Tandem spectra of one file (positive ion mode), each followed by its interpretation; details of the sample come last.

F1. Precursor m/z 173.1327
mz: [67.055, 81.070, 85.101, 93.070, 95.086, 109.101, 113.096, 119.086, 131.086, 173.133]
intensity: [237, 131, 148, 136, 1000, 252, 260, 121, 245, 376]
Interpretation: Ion formula C13H17+; adduct and structure open. (p = 0.99). Retention time: 2.8 min.
Annotated peaks: 67.055 C5H7+; 81.070 C6H9+; 85.101 C6H13+; 93.070 C7H9+; 95.086 C7H11+; 109.101 C8H13+; 119.086 C9H11+; 131.086 C10H11+; 173.133 C13H17+ (precursor)

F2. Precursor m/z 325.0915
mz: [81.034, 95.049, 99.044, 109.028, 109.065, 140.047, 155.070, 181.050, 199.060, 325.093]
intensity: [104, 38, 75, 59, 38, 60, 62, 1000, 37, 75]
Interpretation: Ion formula C15H17O8+; adduct and structure open. (p = 0.97). Retention time: 2.8 min.
Annotated peaks: 81.034 C5H5O+; 99.044 C5H7O2+; 109.028 C6H5O2+; 155.070 C8H11O3+; 181.050 C9H9O4+; 325.093 C15H17O8+ (precursor)
Chance of each structure for C15H20O10 [M+H-2H2O]+: COc1cc(C(=O)OCC2OC(O)C(O)C(O)C2O)cc(OC)c1O: 16%; none of these: 84%

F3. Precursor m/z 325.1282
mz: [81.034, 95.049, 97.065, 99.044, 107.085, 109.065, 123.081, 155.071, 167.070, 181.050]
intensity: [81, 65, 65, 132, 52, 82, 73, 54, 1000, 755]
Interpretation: Best ion formula, uncertain: C16H21O7+. (p = 0.77). Retention time: 2.8 min.
Annotated peaks: 81.034 C5H5O+; 95.049 C6H7O+; 97.065 C6H9O+; 99.044 C5H7O2+; 107.085 C8H11+; 109.065 C7H9O+; 155.071 C8H11O3+; 167.070 C9H11O3+; 181.050 C9H9O4+

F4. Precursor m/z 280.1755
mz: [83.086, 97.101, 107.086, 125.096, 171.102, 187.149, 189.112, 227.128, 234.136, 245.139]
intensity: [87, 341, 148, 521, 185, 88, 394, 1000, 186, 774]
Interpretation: Ion formula C12H26NO6+; adduct and structure open. (p = 1.00). Retention time: 2.9 min.
Annotated peaks: 83.086 C6H11+; 97.101 C7H13+; 107.086 C8H11+; 125.096 C8H13O+; 171.102 C9H15O3+; 189.112 C9H17O4+; 227.128 C12H19O4+; 245.139 C12H21O5+

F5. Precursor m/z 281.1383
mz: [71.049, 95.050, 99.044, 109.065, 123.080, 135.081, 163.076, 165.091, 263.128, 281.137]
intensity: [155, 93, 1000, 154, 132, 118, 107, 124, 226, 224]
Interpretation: Ion formula C15H21O5+; adduct and structure open. (p = 1.00). Retention time: 2.8 min.
Annotated peaks: 71.049 C4H7O+; 95.050 C6H7O+; 99.044 C5H7O2+; 109.065 C7H9O+; 135.081 C9H11O+; 163.076 C10H11O2+; 165.091 C10H13O2+; 263.128 C15H19O4+; 281.137 C15H21O5+ (precursor)

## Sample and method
Organism or sample type: Homo sapiens
Acquired on: Q Exactive
Study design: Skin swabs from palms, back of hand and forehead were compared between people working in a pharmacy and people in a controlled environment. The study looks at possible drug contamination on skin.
Material: skin swab
Dataset: Pharm vs Control Skin study
MassIVE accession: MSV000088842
